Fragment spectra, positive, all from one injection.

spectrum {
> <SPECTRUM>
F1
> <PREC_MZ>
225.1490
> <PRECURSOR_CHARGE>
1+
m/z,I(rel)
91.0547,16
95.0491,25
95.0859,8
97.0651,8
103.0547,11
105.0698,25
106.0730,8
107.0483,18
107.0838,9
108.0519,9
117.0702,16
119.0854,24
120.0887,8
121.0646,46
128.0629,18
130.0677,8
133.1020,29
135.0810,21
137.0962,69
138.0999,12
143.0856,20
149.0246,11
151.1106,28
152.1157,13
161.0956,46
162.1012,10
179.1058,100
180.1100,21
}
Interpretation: Ion formula C13H21O3+; adduct and structure open. Retention time: 3.5 min.
Peak assignments: m/z 91.0547 C7H7+ | m/z 95.0491 C6H7O+ | m/z 95.0859 C7H11+ | m/z 97.0651 C6H9O+ | m/z 103.0547 C8H7+ | m/z 105.0698 C8H9+ | m/z 107.0483 C7H7O+ | m/z 117.0702 C9H9+ | m/z 119.0854 C9H11+ | m/z 121.0646 C8H9O+ | m/z 128.0629 C10H8+• | m/z 133.1020 C10H13+ (loss of C3H8O3) | m/z 135.0810 C9H11O+ (loss of C4H10O2) | m/z 137.0962 C9H13O+ (loss of C4H8O2) | m/z 143.0856 C11H11+ (loss of C2H10O3) | m/z 151.1106 C10H15O+ (loss of C3H6O2) | m/z 161.0956 C11H13O+ (loss of C2H8O2) | m/z 179.1058 C11H15O2+ (loss of C2H6O)

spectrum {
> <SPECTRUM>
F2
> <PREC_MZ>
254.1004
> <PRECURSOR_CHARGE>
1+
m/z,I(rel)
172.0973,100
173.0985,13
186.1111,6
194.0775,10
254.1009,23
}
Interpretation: Ion C10H17NNaO5+, likely [M+Na]+ of C10H17NO5; structure open. Likely class: Carboxylic acids and derivatives. Retention time: 11.3 min.
Candidates for C10H17NO5 [M+Na]+, with the chance of each: 42% 2-[acetyl(2-acetyloxyethyl)amino]ethyl acetate, CC(=O)OCCN(CCOC(C)=O)C(C)=O | 4% (2-acetamido-3-acetyloxybutyl) acetate, CC(=O)NC(COC(C)=O)C(C)OC(C)=O | 3% CC(=O)OCC(COC(C)=O)N(C)C(C)=O (in silico) | 51% something else
Peak assignments: m/z 172.0973 C8H14NO3+ (loss of C2H3NaO2) | m/z 194.0775 C8H13NNaO3+ (loss of C2H4O2) | m/z 254.1009 C10H17NNaO5+ (precursor)

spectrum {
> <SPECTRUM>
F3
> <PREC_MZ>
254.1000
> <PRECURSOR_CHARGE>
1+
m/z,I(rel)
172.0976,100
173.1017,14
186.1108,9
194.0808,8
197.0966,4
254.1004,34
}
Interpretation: Ion C10H17NNaO5+, likely [M+Na]+ of C10H17NO5; structure open. Likely class: Carboxylic acids and derivatives. Retention time: 12.3 min.
Candidates for C10H17NO5 [M+Na]+, with the chance of each: 42% 2-[acetyl(2-acetyloxyethyl)amino]ethyl acetate, CC(=O)OCCN(CCOC(C)=O)C(C)=O | 4% (2-acetamido-3-acetyloxybutyl) acetate, CC(=O)NC(COC(C)=O)C(C)OC(C)=O | 3% CC(=O)OCC(COC(C)=O)N(C)C(C)=O (in silico) | 51% something else
Peak assignments: m/z 172.0976 C8H14NO3+ (loss of C2H3NaO2) | m/z 194.0808 C10H12NO3+ (loss of H5NaO2) | m/z 254.1004 C10H17NNaO5+ (precursor)

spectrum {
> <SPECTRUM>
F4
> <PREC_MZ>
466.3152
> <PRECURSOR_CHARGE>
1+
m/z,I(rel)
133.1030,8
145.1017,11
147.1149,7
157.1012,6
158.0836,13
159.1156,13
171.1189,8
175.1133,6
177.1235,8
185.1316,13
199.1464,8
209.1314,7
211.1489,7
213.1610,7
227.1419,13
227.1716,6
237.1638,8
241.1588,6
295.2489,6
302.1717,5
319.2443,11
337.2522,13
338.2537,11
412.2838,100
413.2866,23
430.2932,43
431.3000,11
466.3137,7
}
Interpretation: [M+H]+ of C26H43NO6. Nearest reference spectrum glycocholic acid, CC(CCC(O)=NCC(=O)O)C1CCC2C3C(O)CC4CC(O)CCC4(C)C3CC(O)C12C; the fit is partial, so an isomer is as likely. Belongs to Lipids and lipid-like molecules / Steroids and steroid derivatives. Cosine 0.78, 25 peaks. Retention time: 3.0 min.
Peak assignments: m/z 157.1012 C12H13+ | m/z 185.1316 C14H17+ | m/z 209.1314 C16H17+ | m/z 211.1489 C16H19+ | m/z 227.1419 C16H19O+ | m/z 241.1588 C17H21O+ | m/z 337.2522 C24H33O+ | m/z 338.2537 C16H36NO6+ | m/z 412.2838 C26H38NO3+ (loss of 3 H2O) | m/z 430.2932 C26H40NO4+ (loss of 2 H2O) | m/z 431.3000 C26H41NO4+• | m/z 466.3137 C26H44NO6+ (precursor)

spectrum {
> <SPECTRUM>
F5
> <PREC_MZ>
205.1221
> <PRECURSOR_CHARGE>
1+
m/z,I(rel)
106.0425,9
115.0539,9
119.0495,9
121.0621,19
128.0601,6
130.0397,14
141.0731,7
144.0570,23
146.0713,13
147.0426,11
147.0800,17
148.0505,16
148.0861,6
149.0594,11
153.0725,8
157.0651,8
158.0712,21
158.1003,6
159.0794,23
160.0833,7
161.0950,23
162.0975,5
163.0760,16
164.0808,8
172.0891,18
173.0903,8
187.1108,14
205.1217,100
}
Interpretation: Ion formula C13H17O2+; adduct and structure open. Retention time: 7.5 min.
Peak assignments: m/z 115.0539 C9H7+ (loss of C4H10O2) | m/z 119.0495 C8H7O+ (loss of C5H10O) | m/z 144.0570 C10H8O+• | m/z 147.0800 C10H11O+ (loss of C3H6O) | m/z 149.0594 C9H9O2+ (loss of C4H8) | m/z 157.0651 C11H9O+ (loss of C2H8O) | m/z 159.0794 C11H11O+ (loss of C2H6O) | m/z 161.0950 C11H13O+ (loss of C2H4O) | m/z 163.0760 C10H11O2+ (loss of C3H6) | m/z 172.0891 C12H12O+• | m/z 187.1108 C13H15O+ (loss of H2O) | m/z 205.1217 C13H17O2+ (precursor)

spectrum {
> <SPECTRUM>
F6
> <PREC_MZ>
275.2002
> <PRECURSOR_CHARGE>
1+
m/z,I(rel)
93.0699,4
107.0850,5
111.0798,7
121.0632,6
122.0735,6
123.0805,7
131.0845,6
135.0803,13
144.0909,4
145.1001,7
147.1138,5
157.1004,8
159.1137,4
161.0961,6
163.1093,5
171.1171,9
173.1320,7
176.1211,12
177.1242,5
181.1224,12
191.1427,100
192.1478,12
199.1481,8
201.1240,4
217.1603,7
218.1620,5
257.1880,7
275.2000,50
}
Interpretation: Ion formula C18H27O2+; adduct and structure open. Retention time: 5.7 min.
Candidates for C18H26O2 [M+H]+, with the chance of each: 36% CC(=O)C=CC=C(C)C=CC12OC1(C)CCCC2(C)C | 17% CC(=O)CCC=C(C)C=CC1=C(C)C(=O)CCC1(C)C | 4% CC(=O)CCC=C(C)C=CC1C(C)=CC(=O)CC1(C)C | 4% CC(=O)C=CC1(C)C(C)CCC2(C)C(C)=CC(=O)CC21 | 39% something else
Peak assignments: m/z 107.0850 C8H11+ | m/z 111.0798 C7H11O+ | m/z 123.0805 C8H11O+ | m/z 131.0845 C10H11+ | m/z 135.0803 C9H11O+ | m/z 145.1001 C11H13+ | m/z 157.1004 C12H13+ | m/z 161.0961 C11H13O+ | m/z 171.1171 C13H15+ | m/z 173.1320 C13H17+ | m/z 181.1224 C11H17O2+ (loss of C7H10) | m/z 191.1427 C13H19O+ (loss of C5H8O) | m/z 199.1481 C15H19+ (loss of C3H8O2) | m/z 275.2000 C18H27O2+ (precursor)

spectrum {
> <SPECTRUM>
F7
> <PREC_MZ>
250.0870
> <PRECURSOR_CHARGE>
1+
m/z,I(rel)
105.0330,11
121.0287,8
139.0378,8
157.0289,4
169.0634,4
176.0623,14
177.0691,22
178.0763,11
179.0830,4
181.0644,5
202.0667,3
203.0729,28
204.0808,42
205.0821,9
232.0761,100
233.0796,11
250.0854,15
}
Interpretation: Tentative: 2-Cyano-3,3-diphenylacrylic acid (C16H11NO2, [M+H]+), N#CC(C(=O)O)=C(c1ccccc1)c1ccccc1, or a close isomer. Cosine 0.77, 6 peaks. Retention time: 8.1 min.
Peak assignments: m/z 105.0330 C7H5O+ | m/z 176.0623 C14H8+• | m/z 177.0691 C14H9+ (loss of C2H3NO2) | m/z 203.0729 C15H9N+• | m/z 204.0808 C15H10N+ (loss of CH2O2) | m/z 232.0761 C16H10NO+ (loss of H2O) | m/z 250.0854 C16H12NO2+ (precursor)

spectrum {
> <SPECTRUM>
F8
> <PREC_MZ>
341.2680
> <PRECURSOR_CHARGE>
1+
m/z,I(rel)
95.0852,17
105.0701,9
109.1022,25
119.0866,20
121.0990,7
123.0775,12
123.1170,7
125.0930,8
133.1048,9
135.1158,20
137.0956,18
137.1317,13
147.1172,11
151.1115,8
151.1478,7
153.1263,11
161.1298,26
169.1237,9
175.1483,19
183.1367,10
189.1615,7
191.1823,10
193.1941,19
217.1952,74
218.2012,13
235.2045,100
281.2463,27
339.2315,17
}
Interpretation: Ion C20H37O4+, likely [M+H]+ of C20H36O4; structure open. Retention time: 8.9 min.
Candidates for C20H36O4 [M+H]+, with the chance of each: 10% ethyl (Z,3R)-3-acetyloxyhexadec-7-enoate, CCCCCCCCC=CCCCC(CC(=O)OCC)OC(C)=O | 90% something else
Peak assignments: m/z 95.0852 C7H11+ | m/z 105.0701 C8H9+ | m/z 109.1022 C8H13+ | m/z 123.1170 C9H15+ | m/z 135.1158 C10H15+ | m/z 137.0956 C9H13O+ | m/z 137.1317 C10H17+ | m/z 147.1172 C11H15+ | m/z 151.1115 C10H15O+ | m/z 151.1478 C11H19+ | m/z 153.1263 C10H17O+ | m/z 175.1483 C13H19+ | m/z 183.1367 C11H19O2+ | m/z 193.1941 C14H25+ | m/z 235.2045 C16H27O+ | m/z 281.2463 C18H33O2+ (loss of C2H4O2)

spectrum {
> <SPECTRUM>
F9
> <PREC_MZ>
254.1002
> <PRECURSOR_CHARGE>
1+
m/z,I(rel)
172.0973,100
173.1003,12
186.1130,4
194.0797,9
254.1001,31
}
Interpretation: Ion C10H17NNaO5+, likely [M+Na]+ of C10H17NO5; structure open. Likely class: Carboxylic acids and derivatives. Retention time: 11.8 min.
Candidates for C10H17NO5 [M+Na]+, with the chance of each: 42% 2-[acetyl(2-acetyloxyethyl)amino]ethyl acetate, CC(=O)OCCN(CCOC(C)=O)C(C)=O | 4% (2-acetamido-3-acetyloxybutyl) acetate, CC(=O)NC(COC(C)=O)C(C)OC(C)=O | 3% CC(=O)OCC(COC(C)=O)N(C)C(C)=O (in silico) | 51% something else
Peak assignments: m/z 172.0973 C8H14NO3+ (loss of C2H3NaO2) | m/z 186.1130 C9H16NO3+ (loss of CHNaO2) | m/z 194.0797 C8H13NNaO3+ (loss of C2H4O2) | m/z 254.1001 C10H17NNaO5+ (precursor)

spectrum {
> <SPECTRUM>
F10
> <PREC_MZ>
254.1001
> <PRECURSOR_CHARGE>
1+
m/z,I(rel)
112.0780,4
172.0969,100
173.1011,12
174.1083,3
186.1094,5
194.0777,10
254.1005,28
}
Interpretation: Ion C10H17NNaO5+, likely [M+Na]+ of C10H17NO5; structure open. Likely class: Carboxylic acids and derivatives. Retention time: 11.8 min.
Candidates for C10H17NO5 [M+Na]+, with the chance of each: 42% 2-[acetyl(2-acetyloxyethyl)amino]ethyl acetate, CC(=O)OCCN(CCOC(C)=O)C(C)=O | 4% (2-acetamido-3-acetyloxybutyl) acetate, CC(=O)NC(COC(C)=O)C(C)OC(C)=O | 3% CC(=O)OCC(COC(C)=O)N(C)C(C)=O (in silico) | 51% something else
Peak assignments: m/z 172.0969 C8H14NO3+ (loss of C2H3NaO2) | m/z 194.0777 C8H13NNaO3+ (loss of C2H4O2) | m/z 254.1005 C10H17NNaO5+ (precursor)

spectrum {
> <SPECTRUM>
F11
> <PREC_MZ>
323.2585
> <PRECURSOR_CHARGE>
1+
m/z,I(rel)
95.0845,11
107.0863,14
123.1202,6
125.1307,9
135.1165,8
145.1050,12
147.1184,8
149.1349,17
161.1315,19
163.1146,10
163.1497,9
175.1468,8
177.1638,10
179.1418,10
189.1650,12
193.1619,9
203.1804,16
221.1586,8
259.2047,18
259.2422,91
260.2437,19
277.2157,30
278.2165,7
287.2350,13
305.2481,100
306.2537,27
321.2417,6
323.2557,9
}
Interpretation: Ion C20H35O3+, likely [M+H]+ of C20H34O3; structure open. Retention time: 8.1 min.
Candidates for C20H34O3 [M+H]+, with the chance of each: 8% Imbricatolic Acid, C=C1CCC2C(C)(C(=O)O)CCCC2(C)C1CCC(C)CCO | 4% 9-Hydroxy-13E-labden-15-oic acid, CC(=CC(=O)O)CCC1(O)C(C)CCC2C(C)(C)CCCC21C | 88% something else
Peak assignments: m/z 95.0845 C7H11+ | m/z 107.0863 C8H11+ | m/z 135.1165 C10H15+ | m/z 161.1315 C12H17+ | m/z 175.1468 C13H19+ | m/z 177.1638 C13H21+ | m/z 179.1418 C12H19O+ | m/z 189.1650 C14H21+ | m/z 203.1804 C15H23+ | m/z 259.2047 C18H27O+ (loss of C2H8O2) | m/z 259.2422 C19H31+ (loss of CH2O2 + H2O) | m/z 277.2157 C18H29O2+ (loss of C2H6O) | m/z 287.2350 C20H31O+ (loss of 2 H2O) | m/z 305.2481 C20H33O2+ (loss of H2O) | m/z 323.2557 C20H35O3+ (precursor)

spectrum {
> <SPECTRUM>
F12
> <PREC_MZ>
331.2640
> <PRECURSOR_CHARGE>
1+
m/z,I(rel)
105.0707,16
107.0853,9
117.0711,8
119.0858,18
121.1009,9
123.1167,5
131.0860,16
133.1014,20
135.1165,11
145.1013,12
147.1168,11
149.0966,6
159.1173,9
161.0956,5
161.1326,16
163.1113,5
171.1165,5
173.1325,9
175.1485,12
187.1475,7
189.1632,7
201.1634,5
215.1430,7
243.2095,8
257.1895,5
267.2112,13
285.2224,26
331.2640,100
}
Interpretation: [M+H]+ of C22H34O2. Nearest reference: FA 20:5 ethyl ester; the fit is partial. Class: fatty acid ester. Retention time: 9.3 min.
Peak assignments: m/z 105.0707 C8H9+ | m/z 107.0853 C8H11+ | m/z 119.0858 C9H11+ | m/z 121.1009 C9H13+ | m/z 123.1167 C9H15+ | m/z 131.0860 C10H11+ | m/z 133.1014 C10H13+ | m/z 135.1165 C10H15+ | m/z 145.1013 C11H13+ | m/z 147.1168 C11H15+ | m/z 149.0966 C10H13O+ | m/z 159.1173 C12H15+ | m/z 161.1326 C12H17+ | m/z 163.1113 C11H15O+ | m/z 171.1165 C13H15+ | m/z 173.1325 C13H17+ | m/z 175.1485 C13H19+ | m/z 187.1475 C14H19+ | m/z 189.1632 C14H21+ | m/z 201.1634 C15H21+ | m/z 215.1430 C15H19O+ | m/z 243.2095 C18H27+ (loss of C4H8O2) | m/z 257.1895 C18H25O+ (loss of C4H10O) | m/z 267.2112 C20H27+ (loss of C2H8O2) | m/z 285.2224 C20H29O+ (loss of C2H6O) | m/z 331.2640 C22H35O2+ (precursor)

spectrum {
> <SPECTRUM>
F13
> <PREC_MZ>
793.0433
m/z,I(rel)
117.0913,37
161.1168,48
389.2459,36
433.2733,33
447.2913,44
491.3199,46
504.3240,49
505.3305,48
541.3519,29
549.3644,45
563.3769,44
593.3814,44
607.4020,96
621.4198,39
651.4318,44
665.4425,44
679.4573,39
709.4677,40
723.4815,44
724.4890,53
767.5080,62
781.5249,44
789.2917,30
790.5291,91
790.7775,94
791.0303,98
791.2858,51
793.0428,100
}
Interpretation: Not annotated. Retention time: 12.1 min.

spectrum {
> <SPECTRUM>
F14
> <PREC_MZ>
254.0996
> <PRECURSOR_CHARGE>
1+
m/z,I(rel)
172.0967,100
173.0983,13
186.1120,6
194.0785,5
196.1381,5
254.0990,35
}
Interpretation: Ion C10H17NNaO5+, likely [M+Na]+ of C10H17NO5; structure open. Likely class: Carboxylic acids and derivatives. Retention time: 10.2 min.
Candidates for C10H17NO5 [M+Na]+, with the chance of each: 42% 2-[acetyl(2-acetyloxyethyl)amino]ethyl acetate, CC(=O)OCCN(CCOC(C)=O)C(C)=O | 4% (2-acetamido-3-acetyloxybutyl) acetate, CC(=O)NC(COC(C)=O)C(C)OC(C)=O | 3% CC(=O)OCC(COC(C)=O)N(C)C(C)=O (in silico) | 51% something else
Peak assignments: m/z 172.0967 C8H14NO3+ (loss of C2H3NaO2) | m/z 186.1120 C9H16NO3+ (loss of CHNaO2) | m/z 194.0785 C8H13NNaO3+ (loss of C2H4O2) | m/z 254.0990 C10H17NNaO5+ (precursor)

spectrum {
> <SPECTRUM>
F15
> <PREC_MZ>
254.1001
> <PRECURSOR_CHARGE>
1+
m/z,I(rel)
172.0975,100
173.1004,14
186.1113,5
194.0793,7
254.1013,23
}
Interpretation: Ion C10H17NNaO5+, likely [M+Na]+ of C10H17NO5; structure open. Likely class: Carboxylic acids and derivatives. Retention time: 11.3 min.
Candidates for C10H17NO5 [M+Na]+, with the chance of each: 42% 2-[acetyl(2-acetyloxyethyl)amino]ethyl acetate, CC(=O)OCCN(CCOC(C)=O)C(C)=O | 4% (2-acetamido-3-acetyloxybutyl) acetate, CC(=O)NC(COC(C)=O)C(C)OC(C)=O | 3% CC(=O)OCC(COC(C)=O)N(C)C(C)=O (in silico) | 51% something else
Peak assignments: m/z 172.0975 C8H14NO3+ (loss of C2H3NaO2) | m/z 186.1113 C9H16NO3+ (loss of CHNaO2) | m/z 194.0793 C8H13NNaO3+ (loss of C2H4O2) | m/z 254.1013 C10H17NNaO5+ (precursor)

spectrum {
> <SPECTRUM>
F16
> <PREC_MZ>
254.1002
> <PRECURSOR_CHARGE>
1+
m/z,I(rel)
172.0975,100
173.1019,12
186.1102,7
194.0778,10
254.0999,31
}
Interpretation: Ion C10H17NNaO5+, likely [M+Na]+ of C10H17NO5; structure open. Likely class: Carboxylic acids and derivatives. Retention time: 12.3 min.
Candidates for C10H17NO5 [M+Na]+, with the chance of each: 42% 2-[acetyl(2-acetyloxyethyl)amino]ethyl acetate, CC(=O)OCCN(CCOC(C)=O)C(C)=O | 4% (2-acetamido-3-acetyloxybutyl) acetate, CC(=O)NC(COC(C)=O)C(C)OC(C)=O | 3% CC(=O)OCC(COC(C)=O)N(C)C(C)=O (in silico) | 51% something else
Peak assignments: m/z 172.0975 C8H14NO3+ (loss of C2H3NaO2) | m/z 194.0778 C8H13NNaO3+ (loss of C2H4O2) | m/z 254.0999 C10H17NNaO5+ (precursor)

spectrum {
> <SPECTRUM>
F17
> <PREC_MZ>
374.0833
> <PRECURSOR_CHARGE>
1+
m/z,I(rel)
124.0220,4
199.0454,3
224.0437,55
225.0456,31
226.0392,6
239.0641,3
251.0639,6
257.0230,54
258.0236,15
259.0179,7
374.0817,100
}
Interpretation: Ion formula C16H21ClNO5S+; adduct and structure open. Retention time: 7.6 min.
Peak assignments: m/z 124.0220 C6H6NS+ | m/z 225.0456 C15H10Cl+ | m/z 226.0392 C11H11ClO3+• | m/z 239.0641 C13H16ClS+ | m/z 251.0639 C14H16ClS+ | m/z 257.0230 C8H14ClO5S+ | m/z 259.0179 C11H12ClO3S+ | m/z 374.0817 C16H21ClNO5S+ (precursor)

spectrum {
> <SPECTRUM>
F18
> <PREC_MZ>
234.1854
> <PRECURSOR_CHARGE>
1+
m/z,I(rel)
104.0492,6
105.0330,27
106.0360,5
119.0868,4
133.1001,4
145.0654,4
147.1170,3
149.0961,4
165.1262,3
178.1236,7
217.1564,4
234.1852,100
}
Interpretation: Ion C15H24NO+, likely [M+H]+ of C15H23NO; structure open. Likely class: Benzene and substituted derivatives. Retention time: 4.5 min.
Candidates for C15H23NO [M+H]+, with the chance of each: 51% N,N-dibutylbenzamide, CCCCN(CCCC)C(=O)c1ccccc1 | 49% something else
Peak assignments: m/z 104.0492 C7H6N+ | m/z 105.0330 C7H5O+ | m/z 133.1001 C10H13+ | m/z 147.1170 C11H15+ (loss of C4H9NO) | m/z 149.0961 C10H13O+ (loss of C5H11N) | m/z 165.1262 C11H17O+ (loss of C4H7N) | m/z 178.1236 C11H16NO+ (loss of C4H8) | m/z 234.1852 C15H24NO+ (precursor)

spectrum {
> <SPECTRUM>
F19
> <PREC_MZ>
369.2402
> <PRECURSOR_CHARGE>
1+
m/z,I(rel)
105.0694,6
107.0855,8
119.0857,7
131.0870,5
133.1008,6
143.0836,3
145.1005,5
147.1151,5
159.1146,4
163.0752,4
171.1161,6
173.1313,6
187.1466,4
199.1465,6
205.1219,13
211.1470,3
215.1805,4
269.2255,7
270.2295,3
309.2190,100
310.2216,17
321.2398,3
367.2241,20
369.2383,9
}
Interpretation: Ion C22H34NaO3+, likely [M+Na]+ of C22H34O3; structure open. Retention time: 7.5 min.
Peak assignments: m/z 105.0694 C8H9+ | m/z 107.0855 C8H11+ | m/z 119.0857 C9H11+ | m/z 133.1008 C10H13+ | m/z 145.1005 C11H13+ | m/z 163.0752 C10H11O2+ | m/z 171.1161 C13H15+ | m/z 173.1313 C13H17+ | m/z 205.1219 C13H17O2+ | m/z 215.1805 C16H23+ | m/z 309.2190 C20H30NaO+ (loss of C2H4O2) | m/z 369.2383 C22H34NaO3+ (precursor)

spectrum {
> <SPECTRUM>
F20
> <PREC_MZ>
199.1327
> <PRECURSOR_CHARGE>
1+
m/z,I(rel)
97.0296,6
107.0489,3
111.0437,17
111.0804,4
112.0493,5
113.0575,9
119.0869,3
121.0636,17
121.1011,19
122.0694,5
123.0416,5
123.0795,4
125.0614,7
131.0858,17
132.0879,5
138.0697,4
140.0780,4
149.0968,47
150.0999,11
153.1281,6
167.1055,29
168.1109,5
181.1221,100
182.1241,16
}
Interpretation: Ion formula C11H19O3+; adduct and structure open. Retention time: 3.9 min.
Peak assignments: m/z 111.0437 C6H7O2+ (loss of C5H12O) | m/z 111.0804 C7H11O+ (loss of C4H8O2) | m/z 121.0636 C8H9O+ (loss of C3H10O2) | m/z 121.1011 C9H13+ (loss of C2H6O3) | m/z 131.0858 C10H11+ (loss of CH8O3) | m/z 149.0968 C10H13O+ (loss of CH6O2) | m/z 153.1281 C10H17O+ (loss of CH2O2) | m/z 167.1055 C10H15O2+ (loss of CH4O) | m/z 181.1221 C11H17O2+ (loss of H2O)

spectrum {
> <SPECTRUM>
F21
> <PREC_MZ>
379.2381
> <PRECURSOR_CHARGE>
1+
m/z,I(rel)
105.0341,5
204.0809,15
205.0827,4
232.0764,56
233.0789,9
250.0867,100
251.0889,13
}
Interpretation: C24H27NO2, seen as [M+NH4]+; assigned to Octocrylene, CCCCC(CC)COC(=O)C(C#N)=C(c1ccccc1)c1ccccc1. Retention time: 8.1 min.
Candidates for C24H27NO2 [M+NH4]+, with the chance of each: 93% Octocrylene, CCCCC(CC)COC(=O)C(C#N)=C(c1ccccc1)c1ccccc1 | 7% something else
Peak assignments: m/z 105.0341 C7H5O+ | m/z 204.0809 C15H10N+ | m/z 250.0867 C16H12NO2+

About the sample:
Species: Cyanobacteria
Mass spectrometer: maXis
Study: Cyanobacteria Plate 32 33 34
Repository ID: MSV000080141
